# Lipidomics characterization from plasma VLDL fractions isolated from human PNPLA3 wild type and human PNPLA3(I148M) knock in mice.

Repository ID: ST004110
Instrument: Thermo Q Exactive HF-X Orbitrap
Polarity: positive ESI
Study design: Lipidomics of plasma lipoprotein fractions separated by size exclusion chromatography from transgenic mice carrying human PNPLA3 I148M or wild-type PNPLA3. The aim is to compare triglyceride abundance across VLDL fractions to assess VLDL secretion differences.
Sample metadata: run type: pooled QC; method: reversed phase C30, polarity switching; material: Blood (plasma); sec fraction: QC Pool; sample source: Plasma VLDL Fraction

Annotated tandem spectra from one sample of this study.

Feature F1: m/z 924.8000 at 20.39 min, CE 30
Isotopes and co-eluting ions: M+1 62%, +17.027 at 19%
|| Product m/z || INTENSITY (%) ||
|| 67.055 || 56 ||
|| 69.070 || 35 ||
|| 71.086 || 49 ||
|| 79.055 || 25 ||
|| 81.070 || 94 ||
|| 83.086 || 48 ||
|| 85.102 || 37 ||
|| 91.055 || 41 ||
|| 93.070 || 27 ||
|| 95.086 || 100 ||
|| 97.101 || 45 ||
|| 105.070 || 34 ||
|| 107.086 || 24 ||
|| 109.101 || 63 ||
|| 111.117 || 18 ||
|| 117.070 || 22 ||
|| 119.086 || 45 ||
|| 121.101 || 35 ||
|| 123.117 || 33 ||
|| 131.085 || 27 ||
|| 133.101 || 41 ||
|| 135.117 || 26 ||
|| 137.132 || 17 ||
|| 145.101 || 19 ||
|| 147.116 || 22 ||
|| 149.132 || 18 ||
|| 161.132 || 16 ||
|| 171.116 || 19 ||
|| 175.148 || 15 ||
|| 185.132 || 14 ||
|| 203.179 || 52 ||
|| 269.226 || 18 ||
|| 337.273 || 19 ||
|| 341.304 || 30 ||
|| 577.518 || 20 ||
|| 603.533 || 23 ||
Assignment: Tentative composition C59H106NO6+.
Fragment ions: 67.055 = C5H7+; 69.070 = C5H9+; 71.086 = C5H11+; 79.055 = C6H7+; 81.070 = C6H9+; 83.086 = C6H11+; 85.102 = C6H13+; 91.055 = C7H7+; 93.070 = C7H9+; 95.086 = C7H11+; 97.101 = C7H13+; 105.070 = C8H9+; 107.086 = C8H11+; 109.101 = C8H13+; 111.117 = C8H15+; 117.070 = C9H9+; 119.086 = C9H11+; 121.101 = C9H13+; 123.117 = C9H15+; 131.085 = C10H11+; 133.101 = C10H13+; 135.117 = C10H15+; 137.132 = C10H17+; 145.101 = C11H13+; 147.116 = C11H15+; 149.132 = C11H17+; 161.132 = C12H17+; 171.116 = C13H15+; 175.148 = C13H19+; 185.132 = C14H17+; 203.179 = C15H23+; 269.226 = C20H29+; 337.273 = C21H37O3+; 577.518 = C37H69O4+

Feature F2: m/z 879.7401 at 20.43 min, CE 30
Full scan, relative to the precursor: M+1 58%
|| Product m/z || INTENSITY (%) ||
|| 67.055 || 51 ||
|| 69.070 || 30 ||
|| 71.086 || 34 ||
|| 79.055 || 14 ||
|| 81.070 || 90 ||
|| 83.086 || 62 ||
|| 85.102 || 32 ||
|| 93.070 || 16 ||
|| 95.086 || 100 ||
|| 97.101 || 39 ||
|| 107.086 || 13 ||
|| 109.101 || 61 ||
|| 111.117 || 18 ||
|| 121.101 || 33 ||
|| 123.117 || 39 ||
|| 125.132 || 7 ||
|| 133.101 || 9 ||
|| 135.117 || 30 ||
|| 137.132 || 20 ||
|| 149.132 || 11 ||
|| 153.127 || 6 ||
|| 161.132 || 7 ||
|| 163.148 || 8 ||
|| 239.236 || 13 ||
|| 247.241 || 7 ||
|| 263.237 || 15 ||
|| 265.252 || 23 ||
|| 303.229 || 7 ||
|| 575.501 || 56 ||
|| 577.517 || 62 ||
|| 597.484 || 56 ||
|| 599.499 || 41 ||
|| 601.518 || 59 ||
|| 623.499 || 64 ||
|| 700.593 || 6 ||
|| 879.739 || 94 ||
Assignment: Ion C55H100NaO6+, likely [M+Na]+ of C55H100O6; structure open. (p = 0.95).
Fragment ions: 67.055 = C5H7+; 69.070 = C5H9+; 71.086 = C5H11+; 79.055 = C6H7+; 81.070 = C6H9+; 83.086 = C6H11+; 85.102 = C6H13+; 93.070 = C7H9+; 95.086 = C7H11+; 97.101 = C7H13+; 107.086 = C8H11+; 109.101 = C8H13+; 111.117 = C8H15+; 121.101 = C9H13+; 123.117 = C9H15+; 125.132 = C9H17+; 133.101 = C10H13+; 135.117 = C10H15+; 137.132 = C10H17+; 149.132 = C11H17+; 153.127 = C10H17O+; 161.132 = C12H17+; 163.148 = C12H19+; 239.236 = C16H31O+; 263.237 = C18H31O+; 265.252 = C18H33O+; 575.501 = C35H68NaO4+; 577.517 = C35H70NaO4+; 879.739 = precursor

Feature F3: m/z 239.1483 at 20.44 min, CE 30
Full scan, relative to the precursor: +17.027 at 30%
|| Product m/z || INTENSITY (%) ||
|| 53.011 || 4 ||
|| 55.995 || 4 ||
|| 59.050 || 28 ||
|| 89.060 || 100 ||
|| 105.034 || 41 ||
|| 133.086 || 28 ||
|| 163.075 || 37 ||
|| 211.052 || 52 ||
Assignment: The ion is C10H23O6+. May be an in-source fragment. (p = 1.00).
Fragment ions: 59.050 = C3H7O+; 89.060 = C4H9O2+; 105.034 = C7H5O+; 133.086 = C6H13O3+

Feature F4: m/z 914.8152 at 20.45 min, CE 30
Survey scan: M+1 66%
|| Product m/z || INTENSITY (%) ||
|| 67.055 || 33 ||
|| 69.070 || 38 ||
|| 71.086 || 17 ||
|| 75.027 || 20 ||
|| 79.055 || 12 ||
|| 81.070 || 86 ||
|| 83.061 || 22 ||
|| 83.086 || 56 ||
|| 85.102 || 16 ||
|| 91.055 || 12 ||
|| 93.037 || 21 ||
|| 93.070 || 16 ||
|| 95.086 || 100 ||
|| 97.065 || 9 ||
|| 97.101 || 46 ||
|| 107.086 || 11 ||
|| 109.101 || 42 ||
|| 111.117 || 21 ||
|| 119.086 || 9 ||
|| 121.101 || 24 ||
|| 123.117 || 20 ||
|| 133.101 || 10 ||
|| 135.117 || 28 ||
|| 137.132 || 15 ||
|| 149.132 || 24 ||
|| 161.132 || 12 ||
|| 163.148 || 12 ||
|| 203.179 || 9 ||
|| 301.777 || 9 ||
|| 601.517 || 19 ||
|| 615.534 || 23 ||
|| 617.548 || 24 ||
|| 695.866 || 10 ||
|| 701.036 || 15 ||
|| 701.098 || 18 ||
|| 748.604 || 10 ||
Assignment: triacylglycerol; TG 55:4; C58H104O6; [M+NH4]+.
Fragment ions: 67.055 = C5H7+; 69.070 = C5H9+; 71.086 = C5H11+; 79.055 = C6H7+; 81.070 = C6H9+; 83.086 = C6H11+; 85.102 = C6H13+; 91.055 = C7H7+; 93.070 = C7H9+; 95.086 = C7H11+; 97.065 = C6H9O+; 97.101 = C7H13+; 107.086 = C8H11+; 109.101 = C8H13+; 111.117 = C8H15+; 119.086 = C9H11+; 121.101 = C9H13+; 123.117 = C9H15+; 133.101 = C10H13+; 135.117 = C10H15+; 137.132 = C10H17+; 149.132 = C11H17+; 161.132 = C12H17+; 163.148 = C12H19+; 203.179 = C15H23+; 615.534 = C40H71O4+

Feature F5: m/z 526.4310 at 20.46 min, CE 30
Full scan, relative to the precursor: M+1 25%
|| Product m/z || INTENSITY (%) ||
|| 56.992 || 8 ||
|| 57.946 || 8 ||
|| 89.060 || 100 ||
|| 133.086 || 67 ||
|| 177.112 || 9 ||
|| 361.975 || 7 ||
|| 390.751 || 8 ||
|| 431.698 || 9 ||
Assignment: Ion C27H60NO8+, likely [M+NH4]+ of C27H56O8; structure open. (p = 0.94).
Ranked candidates for C27H56O8 [M+NH4]+: 0.19 CCCCCCCCCCCCCOCCOCCOCCOCCOCCOCCOCCO; 0.10 CCCCCCCCCCCC(C)OCCOCCOCCOCCOCCOCCOCCO (in silico); 0.71 something else

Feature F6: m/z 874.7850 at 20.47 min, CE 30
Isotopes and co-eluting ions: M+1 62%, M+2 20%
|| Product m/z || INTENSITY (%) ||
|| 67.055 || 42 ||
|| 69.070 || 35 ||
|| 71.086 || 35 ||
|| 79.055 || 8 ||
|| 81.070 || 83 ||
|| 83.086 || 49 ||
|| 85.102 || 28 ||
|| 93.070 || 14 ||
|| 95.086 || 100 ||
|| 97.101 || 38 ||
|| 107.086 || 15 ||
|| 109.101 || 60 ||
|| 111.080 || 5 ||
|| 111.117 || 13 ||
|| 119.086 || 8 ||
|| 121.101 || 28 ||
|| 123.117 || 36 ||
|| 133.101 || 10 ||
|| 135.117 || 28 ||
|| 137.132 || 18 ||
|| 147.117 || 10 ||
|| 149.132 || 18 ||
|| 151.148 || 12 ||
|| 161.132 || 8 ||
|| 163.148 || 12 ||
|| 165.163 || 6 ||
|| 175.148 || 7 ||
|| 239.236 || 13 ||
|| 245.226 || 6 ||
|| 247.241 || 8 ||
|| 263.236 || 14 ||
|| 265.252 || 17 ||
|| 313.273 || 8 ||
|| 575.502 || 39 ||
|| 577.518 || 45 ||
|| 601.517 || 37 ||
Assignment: Lipid: TG 52:3 (C55H100O6, [M+NH4]+).
Fragment ions: 67.055 = C5H7+; 69.070 = C5H9+; 71.086 = C5H11+; 79.055 = C6H7+; 81.070 = C6H9+; 83.086 = C6H11+; 85.102 = C6H13+; 93.070 = C7H9+; 95.086 = C7H11+; 97.101 = C7H13+; 107.086 = C8H11+; 109.101 = C8H13+; 111.080 = C7H11O+; 111.117 = C8H15+; 119.086 = C9H11+; 121.101 = C9H13+; 123.117 = C9H15+; 133.101 = C10H13+; 135.117 = C10H15+; 137.132 = C10H17+; 147.117 = C11H15+; 149.132 = C11H17+; 151.148 = C11H19+; 161.132 = C12H17+; 163.148 = C12H19+; 165.163 = C12H21+; 175.148 = C13H19+; 245.226 = C18H29+; 247.241 = C18H31+; 263.236 = C18H31O+; 265.252 = C18H33O+; 313.273 = C19H37O3+

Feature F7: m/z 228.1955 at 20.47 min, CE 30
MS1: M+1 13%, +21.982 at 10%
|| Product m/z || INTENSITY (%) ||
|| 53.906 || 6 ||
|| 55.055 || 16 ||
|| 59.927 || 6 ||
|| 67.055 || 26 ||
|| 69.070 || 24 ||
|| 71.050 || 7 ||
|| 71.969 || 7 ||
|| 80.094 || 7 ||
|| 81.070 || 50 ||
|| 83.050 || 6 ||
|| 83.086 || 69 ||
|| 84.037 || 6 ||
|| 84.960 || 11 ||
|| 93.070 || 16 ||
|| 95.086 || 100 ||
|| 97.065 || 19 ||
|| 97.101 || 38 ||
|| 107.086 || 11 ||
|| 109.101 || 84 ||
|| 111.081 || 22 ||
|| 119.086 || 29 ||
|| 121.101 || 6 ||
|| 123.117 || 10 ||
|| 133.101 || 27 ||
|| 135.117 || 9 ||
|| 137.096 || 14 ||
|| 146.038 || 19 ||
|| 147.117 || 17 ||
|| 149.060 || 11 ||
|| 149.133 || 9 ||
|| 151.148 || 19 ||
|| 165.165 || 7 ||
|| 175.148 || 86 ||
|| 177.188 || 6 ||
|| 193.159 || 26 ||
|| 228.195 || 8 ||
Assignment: The ion is C13H26NO2+. (p = 1.00).
Fragment ions: 55.055 = C4H7+; 67.055 = C5H7+; 69.070 = C5H9+; 71.050 = C4H7O+; 81.070 = C6H9+; 83.050 = C5H7O+; 83.086 = C6H11+; 93.070 = C7H9+; 95.086 = C7H11+; 97.065 = C6H9O+; 97.101 = C7H13+; 107.086 = C8H11+; 109.101 = C8H13+; 111.081 = C7H11O+; 119.086 = C9H11+; 121.101 = C9H13+; 123.117 = C9H15+; 133.101 = C10H13+ (C3H13NO2 lost); 135.117 = C10H15+ (C3H11NO2 lost); 147.117 = C11H15+ (C2H11NO2 lost); 149.133 = C11H17+ (C2H9NO2 lost); 151.148 = C11H19+ (C2H7NO2 lost); 165.165 = C12H21+ (CH5NO2 lost); 175.148 = C13H19+ (2 H2O + NH3 lost); 193.159 = C13H21O+ (H2O + NH3 lost); 228.195 = precursor

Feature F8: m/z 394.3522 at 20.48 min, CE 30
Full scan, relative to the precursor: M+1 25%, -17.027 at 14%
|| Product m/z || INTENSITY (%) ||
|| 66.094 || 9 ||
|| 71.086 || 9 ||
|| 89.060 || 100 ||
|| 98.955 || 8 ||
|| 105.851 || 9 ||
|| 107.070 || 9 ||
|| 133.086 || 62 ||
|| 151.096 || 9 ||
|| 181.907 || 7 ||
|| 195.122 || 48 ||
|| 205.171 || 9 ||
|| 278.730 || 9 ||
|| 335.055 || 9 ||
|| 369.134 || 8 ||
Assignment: Ion C21H48NO5+, likely [M+NH4]+ of C21H44O5; structure open. (p = 0.94).
Ranked candidates for C21H44O5 [M+NH4]+: 0.09 2-[2-[2-(2-tridecoxyethoxy)ethoxy]ethoxy]ethanol, CCCCCCCCCCCCCOCCOCCOCCOCCO; 0.06 2-[2-[2-(2-tridecan-7-yloxyethoxy)ethoxy]ethoxy]ethanol, CCCCCCC(CCCCCC)OCCOCCOCCOCCO; 0.04 CCCCCCCCCCCC(C)OCCOCCOCCOCCO (in silico); 0.81 something else
Fragment ions: 71.086 = C5H11+; 107.070 = C4H11O3+; 151.096 = C6H15O4+; 195.122 = C8H19O5+

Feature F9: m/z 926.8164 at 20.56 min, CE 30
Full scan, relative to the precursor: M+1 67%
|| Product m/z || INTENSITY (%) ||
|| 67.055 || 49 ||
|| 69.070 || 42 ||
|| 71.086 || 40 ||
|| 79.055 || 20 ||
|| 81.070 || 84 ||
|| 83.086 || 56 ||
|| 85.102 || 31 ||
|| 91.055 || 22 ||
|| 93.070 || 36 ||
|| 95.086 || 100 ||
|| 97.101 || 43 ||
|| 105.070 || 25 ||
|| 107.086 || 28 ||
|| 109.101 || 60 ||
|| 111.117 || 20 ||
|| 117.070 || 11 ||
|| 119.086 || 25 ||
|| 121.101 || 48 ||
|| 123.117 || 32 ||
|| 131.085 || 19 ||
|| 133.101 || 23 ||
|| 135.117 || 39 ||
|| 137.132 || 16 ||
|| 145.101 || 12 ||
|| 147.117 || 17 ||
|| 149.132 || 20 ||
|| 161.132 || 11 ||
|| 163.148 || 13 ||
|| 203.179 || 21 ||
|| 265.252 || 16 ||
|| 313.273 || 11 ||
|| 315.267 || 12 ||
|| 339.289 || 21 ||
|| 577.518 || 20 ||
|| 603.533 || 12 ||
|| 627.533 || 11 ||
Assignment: Tentative composition C59H108NO6+.
Fragment ions: 67.055 = C5H7+; 69.070 = C5H9+; 71.086 = C5H11+; 79.055 = C6H7+; 81.070 = C6H9+; 83.086 = C6H11+; 85.102 = C6H13+; 91.055 = C7H7+; 93.070 = C7H9+; 95.086 = C7H11+; 97.101 = C7H13+; 105.070 = C8H9+; 107.086 = C8H11+; 109.101 = C8H13+; 111.117 = C8H15+; 117.070 = C9H9+; 119.086 = C9H11+; 121.101 = C9H13+; 123.117 = C9H15+; 131.085 = C10H11+; 133.101 = C10H13+; 135.117 = C10H15+; 137.132 = C10H17+; 145.101 = C11H13+; 147.117 = C11H15+; 149.132 = C11H17+; 161.132 = C12H17+; 163.148 = C12H19+; 203.179 = C15H23+; 265.252 = C18H33O+

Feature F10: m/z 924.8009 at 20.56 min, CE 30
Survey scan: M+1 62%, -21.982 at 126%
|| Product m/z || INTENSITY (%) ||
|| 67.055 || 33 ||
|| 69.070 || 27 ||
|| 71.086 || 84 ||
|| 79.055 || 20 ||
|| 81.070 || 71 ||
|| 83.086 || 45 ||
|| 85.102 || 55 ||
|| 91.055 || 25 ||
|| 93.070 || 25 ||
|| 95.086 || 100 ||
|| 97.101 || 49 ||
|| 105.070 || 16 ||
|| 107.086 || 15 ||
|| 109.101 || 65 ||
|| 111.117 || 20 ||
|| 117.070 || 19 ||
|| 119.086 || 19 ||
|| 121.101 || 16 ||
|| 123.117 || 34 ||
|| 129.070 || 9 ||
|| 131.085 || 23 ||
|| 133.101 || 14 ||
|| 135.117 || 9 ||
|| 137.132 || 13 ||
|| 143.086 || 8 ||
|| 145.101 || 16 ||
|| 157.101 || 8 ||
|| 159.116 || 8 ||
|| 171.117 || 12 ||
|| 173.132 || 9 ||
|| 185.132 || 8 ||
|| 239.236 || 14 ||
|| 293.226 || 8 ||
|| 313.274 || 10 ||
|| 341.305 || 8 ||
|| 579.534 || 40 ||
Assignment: Ion C59H106NO6+, likely [M+NH4]+ of C59H102O6; structure open. (p = 0.99).
Fragment ions: 67.055 = C5H7+; 69.070 = C5H9+; 71.086 = C5H11+; 79.055 = C6H7+; 81.070 = C6H9+; 83.086 = C6H11+; 85.102 = C6H13+; 91.055 = C7H7+; 93.070 = C7H9+; 95.086 = C7H11+; 97.101 = C7H13+; 105.070 = C8H9+; 107.086 = C8H11+; 109.101 = C8H13+; 111.117 = C8H15+; 117.070 = C9H9+; 119.086 = C9H11+; 121.101 = C9H13+; 123.117 = C9H15+; 129.070 = C10H9+; 131.085 = C10H11+; 133.101 = C10H13+; 135.117 = C10H15+; 137.132 = C10H17+; 143.086 = C11H11+; 145.101 = C11H13+; 157.101 = C12H13+; 159.116 = C12H15+; 171.117 = C13H15+; 173.132 = C13H17+; 185.132 = C14H17+; 293.226 = C22H29+; 313.274 = C19H37O3+; 341.305 = C21H41O3+; 579.534 = C37H71O4+

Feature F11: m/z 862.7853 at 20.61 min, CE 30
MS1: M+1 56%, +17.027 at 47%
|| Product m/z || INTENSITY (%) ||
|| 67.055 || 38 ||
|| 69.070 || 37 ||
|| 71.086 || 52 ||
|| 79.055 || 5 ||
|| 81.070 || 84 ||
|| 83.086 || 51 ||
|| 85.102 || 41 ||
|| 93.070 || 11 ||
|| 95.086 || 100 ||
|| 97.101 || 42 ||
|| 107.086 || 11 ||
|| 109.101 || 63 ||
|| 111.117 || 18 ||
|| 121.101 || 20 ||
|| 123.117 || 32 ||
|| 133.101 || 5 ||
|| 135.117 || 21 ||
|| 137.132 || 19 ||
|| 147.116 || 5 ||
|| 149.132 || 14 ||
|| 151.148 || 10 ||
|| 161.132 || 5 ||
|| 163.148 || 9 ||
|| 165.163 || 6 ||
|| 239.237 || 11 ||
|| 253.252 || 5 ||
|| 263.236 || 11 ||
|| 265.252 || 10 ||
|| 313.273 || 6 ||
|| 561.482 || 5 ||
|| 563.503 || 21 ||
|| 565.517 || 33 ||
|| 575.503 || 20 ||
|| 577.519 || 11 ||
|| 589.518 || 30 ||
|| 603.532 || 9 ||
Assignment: Level 3: TG 51:2 | C54H100O6 | [M+NH4]+. Only the total of carbons and double bonds is known.
Fragment ions: 67.055 = C5H7+; 69.070 = C5H9+; 71.086 = C5H11+; 79.055 = C6H7+; 81.070 = C6H9+; 83.086 = C6H11+; 85.102 = C6H13+; 93.070 = C7H9+; 95.086 = C7H11+; 97.101 = C7H13+; 107.086 = C8H11+; 109.101 = C8H13+; 111.117 = C8H15+; 121.101 = C9H13+; 123.117 = C9H15+; 133.101 = C10H13+; 135.117 = C10H15+; 137.132 = C10H17+; 147.116 = C11H15+; 149.132 = C11H17+; 151.148 = C11H19+; 161.132 = C12H17+; 163.148 = C12H19+; 165.163 = C12H21+; 239.237 = C16H31O+; 253.252 = C17H33O+; 265.252 = C18H33O+; 313.273 = C19H37O3+; 563.503 = C36H67O4+; 575.503 = C37H67O4+; 577.519 = C37H69O4+

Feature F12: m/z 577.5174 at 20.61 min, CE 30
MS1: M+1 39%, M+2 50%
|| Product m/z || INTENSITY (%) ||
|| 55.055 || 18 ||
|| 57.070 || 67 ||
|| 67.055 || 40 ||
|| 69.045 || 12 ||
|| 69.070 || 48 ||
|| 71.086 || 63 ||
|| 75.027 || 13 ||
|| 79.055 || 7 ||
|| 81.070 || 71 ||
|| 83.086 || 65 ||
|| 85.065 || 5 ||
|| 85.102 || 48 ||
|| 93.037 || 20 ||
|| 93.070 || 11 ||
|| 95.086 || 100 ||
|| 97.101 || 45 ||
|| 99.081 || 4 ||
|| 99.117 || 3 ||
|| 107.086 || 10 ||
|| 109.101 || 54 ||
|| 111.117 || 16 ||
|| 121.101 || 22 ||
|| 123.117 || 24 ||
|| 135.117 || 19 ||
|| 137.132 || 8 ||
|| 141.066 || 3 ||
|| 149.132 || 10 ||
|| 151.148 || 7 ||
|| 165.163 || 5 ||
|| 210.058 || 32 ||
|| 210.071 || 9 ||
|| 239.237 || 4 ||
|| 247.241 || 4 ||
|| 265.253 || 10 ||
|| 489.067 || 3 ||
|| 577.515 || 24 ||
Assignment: The ion is C37H69O4+. (p = 1.00).
Fragment ions: 55.055 = C4H7+; 57.070 = C4H9+; 67.055 = C5H7+; 69.070 = C5H9+; 71.086 = C5H11+; 79.055 = C6H7+; 81.070 = C6H9+; 83.086 = C6H11+; 85.065 = C5H9O+; 85.102 = C6H13+; 93.070 = C7H9+; 95.086 = C7H11+; 97.101 = C7H13+; 107.086 = C8H11+; 109.101 = C8H13+; 111.117 = C8H15+; 121.101 = C9H13+; 123.117 = C9H15+; 135.117 = C10H15+; 137.132 = C10H17+; 149.132 = C11H17+; 151.148 = C11H19+; 165.163 = C12H21+; 239.237 = C16H31O+; 265.253 = C18H33O+; 577.515 = precursor

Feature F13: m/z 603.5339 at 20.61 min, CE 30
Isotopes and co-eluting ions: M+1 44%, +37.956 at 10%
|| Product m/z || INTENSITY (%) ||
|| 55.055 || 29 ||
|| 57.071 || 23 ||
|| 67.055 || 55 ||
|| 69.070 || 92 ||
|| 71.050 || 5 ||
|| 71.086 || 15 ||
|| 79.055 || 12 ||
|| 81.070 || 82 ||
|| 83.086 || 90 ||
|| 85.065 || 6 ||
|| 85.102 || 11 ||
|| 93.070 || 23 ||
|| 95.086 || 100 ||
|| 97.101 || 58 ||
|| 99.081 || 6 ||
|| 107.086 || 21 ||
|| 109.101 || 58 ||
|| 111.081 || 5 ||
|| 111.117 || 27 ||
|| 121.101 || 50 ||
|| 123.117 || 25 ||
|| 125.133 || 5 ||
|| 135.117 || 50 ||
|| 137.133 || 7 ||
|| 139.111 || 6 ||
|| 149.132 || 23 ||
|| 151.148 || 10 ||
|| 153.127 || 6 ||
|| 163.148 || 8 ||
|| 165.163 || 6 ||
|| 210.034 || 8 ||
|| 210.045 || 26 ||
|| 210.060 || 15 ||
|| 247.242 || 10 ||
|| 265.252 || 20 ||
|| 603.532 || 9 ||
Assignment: The ion is C39H71O4+. Class: Glycerolipids. (p = 1.00).
Fragment ions: 55.055 = C4H7+; 57.071 = C4H9+; 67.055 = C5H7+; 69.070 = C5H9+; 71.050 = C4H7O+; 71.086 = C5H11+; 79.055 = C6H7+; 81.070 = C6H9+; 83.086 = C6H11+; 85.065 = C5H9O+; 85.102 = C6H13+; 93.070 = C7H9+; 95.086 = C7H11+; 97.101 = C7H13+; 99.081 = C6H11O+; 107.086 = C8H11+; 109.101 = C8H13+; 111.081 = C7H11O+; 111.117 = C8H15+; 121.101 = C9H13+; 123.117 = C9H15+; 125.133 = C9H17+; 135.117 = C10H15+; 137.133 = C10H17+; 139.111 = C9H15O+; 149.132 = C11H17+; 151.148 = C11H19+; 153.127 = C10H17O+; 163.148 = C12H19+; 165.163 = C12H21+; 247.242 = C18H31+; 265.252 = C18H33O+; 603.532 = precursor

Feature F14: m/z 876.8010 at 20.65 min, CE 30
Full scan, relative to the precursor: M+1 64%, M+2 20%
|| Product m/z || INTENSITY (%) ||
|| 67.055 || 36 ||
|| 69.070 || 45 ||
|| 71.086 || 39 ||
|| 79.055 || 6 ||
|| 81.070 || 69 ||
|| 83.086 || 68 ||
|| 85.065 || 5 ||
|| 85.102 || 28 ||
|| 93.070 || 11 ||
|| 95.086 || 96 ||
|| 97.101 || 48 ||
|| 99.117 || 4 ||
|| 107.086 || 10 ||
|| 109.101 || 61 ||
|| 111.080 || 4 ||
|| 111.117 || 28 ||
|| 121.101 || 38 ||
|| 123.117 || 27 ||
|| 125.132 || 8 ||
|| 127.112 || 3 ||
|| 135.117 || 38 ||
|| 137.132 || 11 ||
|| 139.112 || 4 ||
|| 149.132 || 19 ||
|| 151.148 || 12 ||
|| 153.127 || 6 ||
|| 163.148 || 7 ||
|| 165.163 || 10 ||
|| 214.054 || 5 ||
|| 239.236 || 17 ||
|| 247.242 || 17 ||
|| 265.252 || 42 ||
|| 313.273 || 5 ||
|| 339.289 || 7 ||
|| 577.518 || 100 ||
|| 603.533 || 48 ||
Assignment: triacylglycerol; TG 52:2; C55H102O6; [M+NH4]+.
Fragment ions: 67.055 = C5H7+; 69.070 = C5H9+; 71.086 = C5H11+; 79.055 = C6H7+; 81.070 = C6H9+; 83.086 = C6H11+; 85.065 = C5H9O+; 85.102 = C6H13+; 93.070 = C7H9+; 95.086 = C7H11+; 97.101 = C7H13+; 107.086 = C8H11+; 109.101 = C8H13+; 111.080 = C7H11O+; 111.117 = C8H15+; 121.101 = C9H13+; 123.117 = C9H15+; 125.132 = C9H17+; 135.117 = C10H15+; 137.132 = C10H17+; 139.112 = C9H15O+; 149.132 = C11H17+; 151.148 = C11H19+; 153.127 = C10H17O+; 163.148 = C12H19+; 165.163 = C12H21+; 239.236 = C16H31O+; 247.242 = C18H31+; 339.289 = C21H39O3+

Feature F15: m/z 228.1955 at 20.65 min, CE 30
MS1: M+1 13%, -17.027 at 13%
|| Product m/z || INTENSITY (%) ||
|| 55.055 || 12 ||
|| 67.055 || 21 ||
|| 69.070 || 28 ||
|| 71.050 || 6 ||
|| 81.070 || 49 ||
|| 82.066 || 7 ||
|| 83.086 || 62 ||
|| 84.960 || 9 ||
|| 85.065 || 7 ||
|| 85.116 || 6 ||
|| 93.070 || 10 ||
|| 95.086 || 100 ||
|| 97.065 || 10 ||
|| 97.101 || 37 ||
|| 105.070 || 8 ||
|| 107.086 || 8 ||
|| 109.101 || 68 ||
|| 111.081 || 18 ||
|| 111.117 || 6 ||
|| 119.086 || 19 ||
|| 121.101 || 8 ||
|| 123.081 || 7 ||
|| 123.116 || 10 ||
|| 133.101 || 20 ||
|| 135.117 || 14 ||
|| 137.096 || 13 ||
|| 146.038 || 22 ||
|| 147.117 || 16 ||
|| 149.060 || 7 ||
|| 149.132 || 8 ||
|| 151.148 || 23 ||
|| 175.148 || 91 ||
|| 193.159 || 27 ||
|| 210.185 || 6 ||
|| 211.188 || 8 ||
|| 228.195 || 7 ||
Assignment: The ion is C13H26NO2+. (p = 1.00).
Fragment ions: 55.055 = C4H7+; 67.055 = C5H7+; 69.070 = C5H9+; 71.050 = C4H7O+; 81.070 = C6H9+; 82.066 = C5H8N+; 83.086 = C6H11+; 85.065 = C5H9O+; 93.070 = C7H9+; 95.086 = C7H11+; 97.065 = C6H9O+; 97.101 = C7H13+; 105.070 = C8H9+; 107.086 = C8H11+; 109.101 = C8H13+; 111.081 = C7H11O+; 111.117 = C8H15+; 119.086 = C9H11+; 121.101 = C9H13+; 123.081 = C8H11O+; 123.116 = C9H15+; 133.101 = C10H13+ (C3H13NO2 lost); 135.117 = C10H15+ (C3H11NO2 lost); 147.117 = C11H15+ (C2H11NO2 lost); 149.132 = C11H17+ (C2H9NO2 lost); 151.148 = C11H19+ (C2H7NO2 lost); 175.148 = C13H19+ (2 H2O + NH3 lost); 193.159 = C13H21O+ (H2O + NH3 lost); 210.185 = C13H24NO+ (H2O lost); 228.195 = precursor

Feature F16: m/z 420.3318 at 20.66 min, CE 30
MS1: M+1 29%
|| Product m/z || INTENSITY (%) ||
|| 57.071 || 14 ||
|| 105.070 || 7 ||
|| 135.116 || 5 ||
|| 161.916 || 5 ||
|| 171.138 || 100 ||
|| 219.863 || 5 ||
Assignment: Ion C22H46NO6+, likely [M+NH4]+ of C22H42O6; structure open. (p = 0.93).
Ranked candidates for C22H42O6 [M+NH4]+: 0.22 Triethylene glycol bis(2-ethylhexanoate), CCCCC(CC)C(=O)OCCOCCOCCOC(=O)C(CC)CCCC; 0.78 something else
Fragment ions: 57.071 = C4H9+; 105.070 = C8H9+; 135.116 = C10H15+; 171.138 = C10H19O2+

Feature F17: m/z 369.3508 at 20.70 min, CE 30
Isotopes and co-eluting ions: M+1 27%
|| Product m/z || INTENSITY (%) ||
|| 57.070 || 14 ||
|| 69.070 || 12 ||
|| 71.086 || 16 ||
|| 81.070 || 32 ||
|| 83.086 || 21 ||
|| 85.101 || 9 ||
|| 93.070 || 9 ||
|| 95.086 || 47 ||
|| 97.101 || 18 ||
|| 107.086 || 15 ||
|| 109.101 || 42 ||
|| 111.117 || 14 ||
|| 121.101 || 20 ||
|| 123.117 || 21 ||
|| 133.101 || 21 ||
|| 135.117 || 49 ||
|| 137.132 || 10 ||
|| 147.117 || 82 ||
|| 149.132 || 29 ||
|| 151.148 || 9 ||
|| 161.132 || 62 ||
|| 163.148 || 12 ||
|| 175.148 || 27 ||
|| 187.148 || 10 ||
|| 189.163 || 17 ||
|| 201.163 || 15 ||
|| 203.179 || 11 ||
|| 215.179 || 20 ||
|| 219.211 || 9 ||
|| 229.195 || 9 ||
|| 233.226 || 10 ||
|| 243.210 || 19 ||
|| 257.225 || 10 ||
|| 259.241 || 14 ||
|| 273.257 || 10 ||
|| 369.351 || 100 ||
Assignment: The ion is C27H45+. May be an in-source fragment. (p = 1.00).
Fragment ions: 57.070 = C4H9+; 69.070 = C5H9+; 71.086 = C5H11+; 81.070 = C6H9+; 83.086 = C6H11+; 85.101 = C6H13+; 93.070 = C7H9+; 95.086 = C7H11+; 97.101 = C7H13+; 107.086 = C8H11+; 109.101 = C8H13+; 111.117 = C8H15+; 121.101 = C9H13+; 123.117 = C9H15+; 133.101 = C10H13+; 135.117 = C10H15+; 137.132 = C10H17+; 147.117 = C11H15+; 149.132 = C11H17+; 151.148 = C11H19+; 161.132 = C12H17+; 163.148 = C12H19+; 175.148 = C13H19+; 187.148 = C14H19+; 189.163 = C14H21+; 201.163 = C15H21+; 203.179 = C15H23+; 215.179 = C16H23+; 219.211 = C16H27+; 229.195 = C17H25+; 243.210 = C18H27+; 273.257 = C20H33+ (C7H12 lost); 369.351 = precursor

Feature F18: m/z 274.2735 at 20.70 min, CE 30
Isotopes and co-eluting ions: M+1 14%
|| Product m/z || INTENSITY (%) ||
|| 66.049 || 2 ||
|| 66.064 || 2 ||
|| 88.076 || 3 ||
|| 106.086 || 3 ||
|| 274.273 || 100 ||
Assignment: The ion is C16H36NO2+. (p = 0.98).
Ranked candidates: 0.30 Palmitic acid, CCCCCCCCCCCCCCCC(=O)O as [M+NH4]+; 0.27 Lauryldiethanolamine, CCCCCCCCCCCCN(CCO)CCO as [M+H]+; 0.43 something else
Fragment ions: 88.076 = C4H10NO+; 106.086 = C4H12NO2+; 274.273 = precursor
